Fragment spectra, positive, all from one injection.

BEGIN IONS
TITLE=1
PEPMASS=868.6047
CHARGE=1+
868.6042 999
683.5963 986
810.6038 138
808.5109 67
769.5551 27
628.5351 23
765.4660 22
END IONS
PS 42:4, C48H86NO10P, [M+H]+; phosphatidylserine by its class-specific fragments. Sum composition; the individual chains are not resolved. RT 6.9 min.
Assigned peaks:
683.5963: C45H79O4+
868.6042: C48H87NO10P+ (precursor)

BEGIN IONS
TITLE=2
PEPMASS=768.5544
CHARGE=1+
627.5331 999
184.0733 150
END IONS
The ion is C43H79NO8P+. Likely class: Glycerophospholipids. RT 6.7 min.
Assigned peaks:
184.0733: C5H15NO4P+
627.5331: C41H71O4+

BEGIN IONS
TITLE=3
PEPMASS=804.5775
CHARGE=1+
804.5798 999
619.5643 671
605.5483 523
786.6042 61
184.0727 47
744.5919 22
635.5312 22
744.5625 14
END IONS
PS 37:1, C43H82NO10P, [M+H]+; phosphatidylserine by its class-specific fragments. RT 6.7 min.
Assigned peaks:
605.5483: C39H73O4+
619.5643: C40H75O4+
804.5798: C43H83NO10P+ (precursor)

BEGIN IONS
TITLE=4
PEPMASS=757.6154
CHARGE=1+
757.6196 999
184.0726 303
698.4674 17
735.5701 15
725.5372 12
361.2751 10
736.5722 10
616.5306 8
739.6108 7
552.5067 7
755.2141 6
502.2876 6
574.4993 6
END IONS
Lipid SM 38:2;O2 (C43H85N2O6P, [M+H]+); chains and positions are not fixed. RT 6.6 min.
Assigned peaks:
184.0726: C5H15NO4P+
757.6196: C43H86N2O6P+ (precursor)

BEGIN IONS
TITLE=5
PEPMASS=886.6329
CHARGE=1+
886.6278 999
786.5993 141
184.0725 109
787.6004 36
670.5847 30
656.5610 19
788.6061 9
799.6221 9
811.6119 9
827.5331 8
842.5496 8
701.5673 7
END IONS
phosphatidylcholine; PC 44:8; C52H88NO8P; [M+H]+. Sum composition; the individual chains are not resolved. RT 6.7 min.
Assigned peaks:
184.0725: C5H15NO4P+
656.5610: C42H74NO4+
886.6278: C52H89NO8P+ (precursor)

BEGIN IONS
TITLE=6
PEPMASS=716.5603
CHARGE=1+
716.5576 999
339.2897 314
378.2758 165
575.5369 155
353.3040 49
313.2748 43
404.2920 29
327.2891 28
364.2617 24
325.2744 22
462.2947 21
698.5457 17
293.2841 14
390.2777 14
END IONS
Likely formula C40H78NO7P ([M+H]+, ion C40H79NO7P+). Likely class: Glycerophospholipids. RT 7.3 min.
Assigned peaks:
293.2841: C20H37O+
313.2748: C19H37O3+
325.2744: C20H37O3+
327.2891: C20H39O3+
339.2897: C21H39O3+
353.3040: C22H41O3+
378.2758: C19H41NO4P+
404.2920: C21H43NO4P+
462.2947: C23H45NO6P+
575.5369: C38H71O3+
698.5457: C40H77NO6P+
716.5576: C40H79NO7P+ (precursor)

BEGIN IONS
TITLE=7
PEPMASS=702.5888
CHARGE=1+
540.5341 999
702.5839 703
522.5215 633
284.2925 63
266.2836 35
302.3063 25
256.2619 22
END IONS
C40H79NO8, [M+H]+: HexCer 34:0;O2 or an isomer (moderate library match). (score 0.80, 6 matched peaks). RT 6.4 min.
Assigned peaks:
256.2619: C16H34NO+
266.2836: C18H36N+
522.5215: C34H68NO2+
540.5341: C34H70NO3+
702.5839: C40H80NO8+ (precursor)

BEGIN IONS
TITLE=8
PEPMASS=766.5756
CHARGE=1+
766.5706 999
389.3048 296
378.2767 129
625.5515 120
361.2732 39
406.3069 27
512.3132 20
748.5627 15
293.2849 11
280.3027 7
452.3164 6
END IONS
The ion is C44H81NO7P+. Likely class: Glycerophospholipids. RT 7.3 min.
Assigned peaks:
361.2732: C23H37O3+
389.3048: C25H41O3+
406.3069: C21H45NO4P+
512.3132: C27H47NO6P+
625.5515: C42H73O3+
748.5627: C44H79NO6P+
766.5706: C44H81NO7P+ (precursor)

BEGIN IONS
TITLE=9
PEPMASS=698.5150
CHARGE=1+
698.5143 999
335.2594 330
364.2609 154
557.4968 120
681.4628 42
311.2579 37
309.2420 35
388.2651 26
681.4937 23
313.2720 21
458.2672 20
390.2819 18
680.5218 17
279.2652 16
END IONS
Likely formula C39H72NO7P ([M+H]+, ion C39H73NO7P+). Likely class: Glycerophospholipids. RT 6.3 min.
Assigned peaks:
309.2420: C19H33O3+
311.2579: C19H35O3+
313.2720: C19H37O3+
335.2594: C21H35O3+
364.2609: C18H39NO4P+
458.2672: C23H41NO6P+
698.5143: C39H73NO7P+ (precursor)

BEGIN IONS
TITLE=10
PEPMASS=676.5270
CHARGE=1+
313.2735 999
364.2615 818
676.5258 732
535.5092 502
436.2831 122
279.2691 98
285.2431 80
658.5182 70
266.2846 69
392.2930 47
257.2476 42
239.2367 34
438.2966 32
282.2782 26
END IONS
C37H74NO7P, [M+H]+: PE O-32:1 or an isomer (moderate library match). Class: ether phosphatidylethanolamine. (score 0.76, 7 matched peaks). RT 7.0 min.
Assigned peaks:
239.2367: C16H31O+
257.2476: C16H33O2+
266.2846: C18H36N+
285.2431: C17H33O3+
313.2735: C19H37O3+
438.2966: C21H45NO6P+
676.5258: C37H75NO7P+ (precursor)

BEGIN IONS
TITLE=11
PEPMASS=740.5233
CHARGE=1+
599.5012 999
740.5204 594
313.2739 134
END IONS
The ion is C41H75NO8P+. Likely class: Glycerophospholipids. RT 6.3 min.
Assigned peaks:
313.2739: C19H37O3+
599.5012: C39H67O4+
740.5204: C41H75NO8P+ (precursor)

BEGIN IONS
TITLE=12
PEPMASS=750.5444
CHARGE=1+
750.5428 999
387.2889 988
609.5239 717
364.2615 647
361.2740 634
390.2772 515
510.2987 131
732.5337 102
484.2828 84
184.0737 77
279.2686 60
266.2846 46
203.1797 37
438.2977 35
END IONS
The ion is C43H77NO7P+. Likely class: Glycerophospholipids. RT 6.7 min.
Assigned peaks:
184.0737: C5H15NO4P+
266.2846: C18H36N+
279.2686: C19H35O+
361.2740: C23H37O3+
387.2889: C25H39O3+
484.2828: C25H43NO6P+
510.2987: C27H45NO6P+
609.5239: C41H69O3+
732.5337: C43H75NO6P+
750.5428: C43H77NO7P+ (precursor)

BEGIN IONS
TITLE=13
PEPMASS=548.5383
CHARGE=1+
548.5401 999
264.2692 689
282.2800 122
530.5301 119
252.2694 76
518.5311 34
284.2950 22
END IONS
The ion is C36H70NO2+. Likely class: Sphingolipids. RT 7.3 min.
Assigned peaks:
252.2694: C17H34N+
264.2692: C18H34N+
282.2800: C18H36NO+
518.5311: C35H68NO+
530.5301: C36H68NO+
548.5401: C36H70NO2+ (precursor)

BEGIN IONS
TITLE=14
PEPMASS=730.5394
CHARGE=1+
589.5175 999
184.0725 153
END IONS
The ion is C40H77NO8P+. Likely class: Glycerophospholipids. RT 6.6 min.
Assigned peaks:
184.0725: C5H15NO4P+
589.5175: C38H69O4+

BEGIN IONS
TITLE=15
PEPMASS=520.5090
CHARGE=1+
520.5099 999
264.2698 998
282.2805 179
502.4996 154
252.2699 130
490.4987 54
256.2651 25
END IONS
The ion is C34H66NO2+. Likely class: Sphingolipids. RT 6.8 min.
Assigned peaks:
252.2699: C17H34N+
264.2698: C18H34N+
282.2805: C18H36NO+
490.4987: C33H64NO+
502.4996: C34H64NO+
520.5099: C34H66NO2+ (precursor)

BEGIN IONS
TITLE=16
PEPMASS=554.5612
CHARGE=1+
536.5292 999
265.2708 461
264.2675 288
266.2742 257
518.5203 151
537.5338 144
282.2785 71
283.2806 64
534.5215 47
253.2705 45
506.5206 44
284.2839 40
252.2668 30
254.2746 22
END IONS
The ion is C34H72N3O2+. This ion alone may not settle the call. RT 7.1 min.
Assigned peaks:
264.2675: C18H34N+
282.2785: C18H36NO+

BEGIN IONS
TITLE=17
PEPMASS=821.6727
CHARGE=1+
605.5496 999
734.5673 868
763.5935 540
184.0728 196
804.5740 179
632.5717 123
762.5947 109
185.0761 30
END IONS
The ion is C45H94N2O8P+. RT 6.5 min.
Assigned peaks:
184.0728: C5H15NO4P+
632.5717: C37H79NO4P+
734.5673: C40H81NO8P+
763.5935: C41H84N2O8P+

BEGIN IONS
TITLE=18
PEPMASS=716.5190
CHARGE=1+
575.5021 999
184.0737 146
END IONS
The ion is C39H75NO8P+. Likely class: Glycerophospholipids. RT 6.3 min.
Assigned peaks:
184.0737: C5H15NO4P+
575.5021: C37H67O4+

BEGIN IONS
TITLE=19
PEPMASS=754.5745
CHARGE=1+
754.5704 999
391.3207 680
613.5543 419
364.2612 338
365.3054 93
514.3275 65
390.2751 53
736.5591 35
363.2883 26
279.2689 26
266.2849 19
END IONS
Likely formula C43H80NO7P ([M+H]+, ion C43H81NO7P+). RT 7.3 min.
Assigned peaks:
365.3054: C23H41O3+
390.2751: C20H41NO4P+
391.3207: C25H43O3+
514.3275: C27H49NO6P+
613.5543: C41H73O3+
736.5591: C43H79NO6P+
754.5704: C43H81NO7P+ (precursor)

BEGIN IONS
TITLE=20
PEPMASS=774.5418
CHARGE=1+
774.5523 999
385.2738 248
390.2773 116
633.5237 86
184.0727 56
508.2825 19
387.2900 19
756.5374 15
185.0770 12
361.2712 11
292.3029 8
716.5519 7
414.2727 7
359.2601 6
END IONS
The ion is C45H77NO7P+. Likely class: Glycerophospholipids. RT 6.5 min.
Assigned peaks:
184.0727: C5H15NO4P+
361.2712: C23H37O3+
387.2900: C25H39O3+
508.2825: C27H43NO6P+
633.5237: C43H69O3+
756.5374: C45H75NO6P+
774.5523: C45H77NO7P+ (precursor)

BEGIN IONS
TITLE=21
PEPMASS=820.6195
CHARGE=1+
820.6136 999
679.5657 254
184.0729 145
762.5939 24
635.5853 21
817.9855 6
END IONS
ether phosphatidylcholine; PC O-40:6; C48H86NO7P; [M+H]+. RT 7.0 min.
Assigned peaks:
184.0729: C5H15NO4P+
820.6136: C48H87NO7P+ (precursor)

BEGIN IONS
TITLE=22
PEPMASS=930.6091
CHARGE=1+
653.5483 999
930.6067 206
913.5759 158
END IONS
Likely formula C49H85O13P ([M+NH4]+, ion C49H89NO13P+). RT 6.1 min.
Assigned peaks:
913.5759: C49H86O13P+
930.6067: C49H89NO13P+ (precursor)

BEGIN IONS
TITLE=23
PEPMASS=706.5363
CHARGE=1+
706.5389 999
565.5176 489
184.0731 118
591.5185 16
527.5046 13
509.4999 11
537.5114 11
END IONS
The ion is C38H77NO8P+. Likely class: Glycerophospholipids. RT 6.9 min.
Assigned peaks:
184.0731: C5H15NO4P+
565.5176: C36H69O4+
706.5389: C38H77NO8P+ (precursor)

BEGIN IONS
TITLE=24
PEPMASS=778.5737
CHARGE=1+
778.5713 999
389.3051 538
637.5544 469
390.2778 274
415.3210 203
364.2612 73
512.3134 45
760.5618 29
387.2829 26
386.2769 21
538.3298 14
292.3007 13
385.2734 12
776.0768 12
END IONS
Likely formula C45H80NO7P ([M+H]+, ion C45H81NO7P+). Likely class: Glycerophospholipids. RT 7.1 min.
Assigned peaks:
389.3051: C25H41O3+
415.3210: C27H43O3+
512.3134: C27H47NO6P+
637.5544: C43H73O3+
760.5618: C45H79NO6P+
778.5713: C45H81NO7P+ (precursor)

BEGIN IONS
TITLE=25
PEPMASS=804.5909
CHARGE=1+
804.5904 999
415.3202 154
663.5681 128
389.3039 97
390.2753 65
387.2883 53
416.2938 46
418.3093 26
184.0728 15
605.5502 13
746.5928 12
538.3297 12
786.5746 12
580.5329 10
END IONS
The ion is C47H83NO7P+. Likely class: Glycerophospholipids. RT 7.2 min.
Assigned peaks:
184.0728: C5H15NO4P+
387.2883: C25H39O3+
389.3039: C25H41O3+
390.2753: C20H41NO4P+
415.3202: C27H43O3+
538.3297: C29H49NO6P+
580.5329: C36H70NO4+
605.5502: C39H73O4+
786.5746: C47H81NO6P+
804.5904: C47H83NO7P+ (precursor)

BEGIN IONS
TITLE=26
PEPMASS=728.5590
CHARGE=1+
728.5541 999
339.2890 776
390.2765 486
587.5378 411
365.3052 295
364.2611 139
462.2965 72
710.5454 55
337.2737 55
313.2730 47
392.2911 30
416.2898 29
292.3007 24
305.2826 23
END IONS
Likely formula C41H78NO7P ([M+H]+, ion C41H79NO7P+). Likely class: Glycerophospholipids. RT 7.2 min.
Assigned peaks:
313.2730: C19H37O3+
337.2737: C21H37O3+
339.2890: C21H39O3+
365.3052: C23H41O3+
462.2965: C23H45NO6P+
587.5378: C39H71O3+
710.5454: C41H77NO6P+
728.5541: C41H79NO7P+ (precursor)

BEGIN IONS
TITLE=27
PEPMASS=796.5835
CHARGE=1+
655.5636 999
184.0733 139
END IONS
The ion is C45H83NO8P+. Likely class: Glycerophospholipids. RT 7.2 min.
Assigned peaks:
184.0733: C5H15NO4P+
655.5636: C43H75O4+

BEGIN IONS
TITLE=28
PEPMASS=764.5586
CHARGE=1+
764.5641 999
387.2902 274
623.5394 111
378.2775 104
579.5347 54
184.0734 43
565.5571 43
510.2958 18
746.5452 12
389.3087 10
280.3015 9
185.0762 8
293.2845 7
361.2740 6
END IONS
The ion is C44H79NO7P+. Likely class: Glycerophospholipids. RT 6.9 min.
Assigned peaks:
184.0734: C5H15NO4P+
387.2902: C25H39O3+
510.2958: C27H45NO6P+
565.5571: C37H73O3+
579.5347: C37H71O4+
623.5394: C42H71O3+
746.5452: C44H77NO6P+
764.5641: C44H79NO7P+ (precursor)

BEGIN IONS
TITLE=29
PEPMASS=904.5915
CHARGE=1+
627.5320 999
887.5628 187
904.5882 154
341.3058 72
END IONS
Likely formula C47H83O13P ([M+NH4]+, ion C47H87NO13P+). RT 6.0 min.
Assigned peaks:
341.3058: C21H41O3+
627.5320: C41H71O4+
887.5628: C47H84O13P+
904.5882: C47H87NO13P+ (precursor)

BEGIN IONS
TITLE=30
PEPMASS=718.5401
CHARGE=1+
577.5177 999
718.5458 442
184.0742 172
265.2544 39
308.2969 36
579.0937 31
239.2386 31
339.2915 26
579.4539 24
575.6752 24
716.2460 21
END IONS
The ion is C39H77NO8P+. Likely class: Glycerophospholipids. RT 6.8 min.
Assigned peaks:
184.0742: C5H15NO4P+
577.5177: C37H69O4+
718.5458: C39H77NO8P+ (precursor)

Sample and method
Run type: pooled QC
Title: Metabolomics Workbench ST000819 - GNPS - Looking for changes in lipid levels with knock out of ACADM (shACADM) (part II)
Repository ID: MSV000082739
